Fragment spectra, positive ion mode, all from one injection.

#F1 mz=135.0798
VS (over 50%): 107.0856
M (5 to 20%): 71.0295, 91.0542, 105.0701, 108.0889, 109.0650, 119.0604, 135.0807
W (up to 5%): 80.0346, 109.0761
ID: C9H11O+; most likely C9H10O as [M+H]+. No structure assigned. Class: Benzene and substituted derivatives. Retention 3.9 min.
Fragment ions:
  135.0807 = C9H11O+ precursor
  109.0650 = C7H9O+ (C2H2 lost)
  107.0856 = C8H11+ (CO lost)
  105.0701 = C8H9+ (CH2O lost)
  91.0542 = C7H7+ (C2H4O lost)
Structure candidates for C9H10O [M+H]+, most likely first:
  2,4-Dimethylbenzaldehyde, Cc1ccc(C=O)c(C)c1, p=0.16
  3,4-Dimethylbenzaldehyde, Cc1ccc(C=O)cc1C, p=0.09
  3,5-Dimethylbenzaldehyde, Cc1cc(C)cc(C=O)c1, p=0.05
  2,3-Dimethylbenzaldehyde, Cc1cccc(C=O)c1C, p=0.04
  something else, p=0.66

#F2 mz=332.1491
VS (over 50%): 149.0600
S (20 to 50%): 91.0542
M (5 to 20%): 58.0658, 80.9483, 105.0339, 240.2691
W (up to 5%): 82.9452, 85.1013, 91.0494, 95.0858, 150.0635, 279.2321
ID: C18H22NO5+; most likely C18H18O5 as [M+NH4]+. No structure assigned. Retention 4.1 min.
Fragment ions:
  149.0600 = C9H9O2+ (C9H13NO3 lost)
  105.0339 = C7H5O+
  91.0542 = C7H7+
Structure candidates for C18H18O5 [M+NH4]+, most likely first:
  Diethylene glycol dibenzoate, O=C(OCCOCCOC(=O)c1ccccc1)c1ccccc1, p=0.31
  2-phenyl-2-[(2-phenyl-1,3-dioxolan-2-yl)oxy]-1,3-dioxolane, c1ccc(C2(OC3(c4ccccc4)OCCO3)OCCO2)cc1, p=0.04
  something else, p=0.65

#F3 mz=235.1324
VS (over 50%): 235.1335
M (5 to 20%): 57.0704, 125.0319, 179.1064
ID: The ion is C14H19O3+. Retention 3.8 min.
Fragment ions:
  235.1335 = C14H19O3+ precursor
  179.1064 = C11H15O2+ (C3H4O lost)
  57.0704 = C4H9+ (C10H10O3 lost)

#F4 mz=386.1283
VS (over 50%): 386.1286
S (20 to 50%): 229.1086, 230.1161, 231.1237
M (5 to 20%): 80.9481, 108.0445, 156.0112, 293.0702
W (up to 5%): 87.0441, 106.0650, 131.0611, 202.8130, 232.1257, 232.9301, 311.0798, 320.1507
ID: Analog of Sulfapyrazole (Cc1cc(NS(=O)(=O)c2ccc(N)cc2)n(-c2ccccc2)n1); mass difference +57.0215, +C2H3NO. That gives C18H19N5O3S ([M+H]+). Treat the relationship as a lead only. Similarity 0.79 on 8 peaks. Retention 3.6 min.
Fragment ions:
  386.1286 = C18H20N5O3S+ precursor
  293.0702 = C12H13N4O3S+ (C6H7N lost)
  231.1237 = C12H15N4O+ (C6H5NO2S lost)
  230.1161 = C12H14N4O+•
  229.1086 = C12H13N4O+ (C6H7NO2S lost)
  156.0112 = C6H6NO2S+
  131.0611 = C8H7N2+
  108.0445 = C6H6NO+
  106.0650 = C7H8N+

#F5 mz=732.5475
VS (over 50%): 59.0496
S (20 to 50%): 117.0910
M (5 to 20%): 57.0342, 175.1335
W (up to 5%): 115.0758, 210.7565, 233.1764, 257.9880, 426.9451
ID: Best structure, with high confidence: PPG (12), CC(O)COC(C)COC(C)COC(C)COC(C)COC(C)COC(C)COC(C)COC(C)COC(C)COC(C)COC(C)CO (C36H74O13, [M+NH4]+). Class: Organooxygen compounds. Retention 4.1 min.
Fragment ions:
  175.1335 = C9H19O3+
  117.0910 = C6H13O2+
  59.0496 = C3H7O+
  57.0342 = C3H5O+
Structure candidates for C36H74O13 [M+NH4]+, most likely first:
  PPG (12), CC(O)COC(C)COC(C)COC(C)COC(C)COC(C)COC(C)COC(C)COC(C)COC(C)COC(C)COC(C)CO, p=0.95
  something else, p=0.05

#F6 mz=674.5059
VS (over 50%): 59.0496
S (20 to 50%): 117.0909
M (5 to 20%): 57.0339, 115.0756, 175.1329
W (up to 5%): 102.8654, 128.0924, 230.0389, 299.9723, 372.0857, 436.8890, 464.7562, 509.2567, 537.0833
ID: Best structure, with high confidence: PPG (11), CC(O)COC(C)COC(C)COC(C)COC(C)COC(C)COC(C)COC(C)COC(C)COC(C)COC(C)CO (C33H68O12, [M+NH4]+). Class: Organooxygen compounds. Retention 3.9 min.
Fragment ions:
  175.1329 = C9H19O3+
  117.0909 = C6H13O2+
  115.0756 = C6H11O2+
  59.0496 = C3H7O+
  57.0339 = C3H5O+
Structure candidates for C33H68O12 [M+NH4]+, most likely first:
  PPG (11), CC(O)COC(C)COC(C)COC(C)COC(C)COC(C)COC(C)COC(C)COC(C)COC(C)COC(C)CO, p=0.93
  something else, p=0.07

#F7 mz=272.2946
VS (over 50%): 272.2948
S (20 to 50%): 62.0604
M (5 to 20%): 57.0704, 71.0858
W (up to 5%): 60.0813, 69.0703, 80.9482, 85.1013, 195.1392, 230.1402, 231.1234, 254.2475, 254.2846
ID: C17H38NO+; most likely C17H37NO as [M+H]+. No structure assigned. Retention 4.1 min.
Fragment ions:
  272.2948 = C17H38NO+ precursor
  254.2846 = C17H36N+ (H2O lost)
  85.1013 = C6H13+ (C11H25NO lost)
  71.0858 = C5H11+
  69.0703 = C5H9+
  62.0604 = C2H8NO+
  60.0813 = C3H10N+
  57.0704 = C4H9+
Structure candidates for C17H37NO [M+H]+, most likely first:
  CCCCCCCCCCCCCC(C)NCCO (in silico), p=0.17
  something else, p=0.83

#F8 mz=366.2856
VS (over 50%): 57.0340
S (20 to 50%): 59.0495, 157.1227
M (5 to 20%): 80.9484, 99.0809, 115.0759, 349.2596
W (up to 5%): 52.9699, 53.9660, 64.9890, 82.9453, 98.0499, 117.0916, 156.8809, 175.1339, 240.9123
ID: C18H40NO6+; most likely C18H36O6 as [M+NH4]+. No structure assigned. Retention 3.4 min.
Fragment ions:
  349.2596 = C18H37O6+ (NH3 lost)
  157.1227 = C9H17O2+
  115.0759 = C6H11O2+
  99.0809 = C6H11O+
  59.0495 = C3H7O+
  57.0340 = C3H5O+
Structure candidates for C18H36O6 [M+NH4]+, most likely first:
  C=CCOCC(C)OCC(C)OCC(C)OCC(C)OCC(C)O, p=0.38
  C=CCOC(C)COC(C)COC(C)COC(C)COC(C)CO, p=0.17
  CC1COC(C)COC(C)COC(C)COC(C)COC(C)CO1, p=0.16
  something else, p=0.29

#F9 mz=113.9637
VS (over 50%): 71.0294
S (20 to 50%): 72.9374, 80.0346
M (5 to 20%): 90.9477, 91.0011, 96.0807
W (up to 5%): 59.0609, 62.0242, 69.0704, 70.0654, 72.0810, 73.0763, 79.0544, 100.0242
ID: Unknown. Retention 3.7 min.

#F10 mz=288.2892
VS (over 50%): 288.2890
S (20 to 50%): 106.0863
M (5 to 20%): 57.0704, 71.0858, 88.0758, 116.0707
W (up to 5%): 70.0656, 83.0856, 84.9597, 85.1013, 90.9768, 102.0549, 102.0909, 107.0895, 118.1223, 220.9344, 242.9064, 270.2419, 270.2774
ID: The ion is C17H38NO2+. Retention 3.5 min.
Fragment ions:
  288.2890 = C17H38NO2+ precursor
  85.1013 = C6H13+
  83.0856 = C6H11+
  71.0858 = C5H11+
  57.0704 = C4H9+

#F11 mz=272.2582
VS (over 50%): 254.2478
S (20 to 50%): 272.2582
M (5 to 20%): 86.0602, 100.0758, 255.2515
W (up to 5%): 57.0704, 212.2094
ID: C16H34NO2+; most likely C16H33NO2 as [M+H]+. No structure assigned. Retention 3.6 min.
Fragment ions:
  272.2582 = C16H34NO2+ precursor
  254.2478 = C16H32NO+ (H2O lost)
  100.0758 = C5H10NO+ (C11H24O lost)
  86.0602 = C4H8NO+ (C12H26O lost)
Structure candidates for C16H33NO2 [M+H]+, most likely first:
  CCCCCCCCCCCCN1CCOC(O)C1 (in silico), p=0.11
  something else, p=0.89

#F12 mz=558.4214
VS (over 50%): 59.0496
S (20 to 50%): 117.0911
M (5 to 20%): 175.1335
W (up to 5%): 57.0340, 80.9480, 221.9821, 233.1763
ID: Best structure, with high confidence: PPG (9), CC(O)COC(C)COC(C)COC(C)COC(C)COC(C)COC(C)COC(C)COC(C)CO (C27H56O10, [M+NH4]+). Class: Organooxygen compounds. Retention 3.4 min.
Fragment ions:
  175.1335 = C9H19O3+
  117.0911 = C6H13O2+
  59.0496 = C3H7O+
  57.0340 = C3H5O+
Structure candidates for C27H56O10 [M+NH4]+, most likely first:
  PPG (9), CC(O)COC(C)COC(C)COC(C)COC(C)COC(C)COC(C)COC(C)COC(C)CO, p=0.97
  something else, p=0.03

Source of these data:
Source given for the study: environmental samples
Acquired on: Q Exactive
Preparation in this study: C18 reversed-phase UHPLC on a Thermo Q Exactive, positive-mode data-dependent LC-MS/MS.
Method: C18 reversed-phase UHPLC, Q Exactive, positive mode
Project: EMP 500 Metabolomics
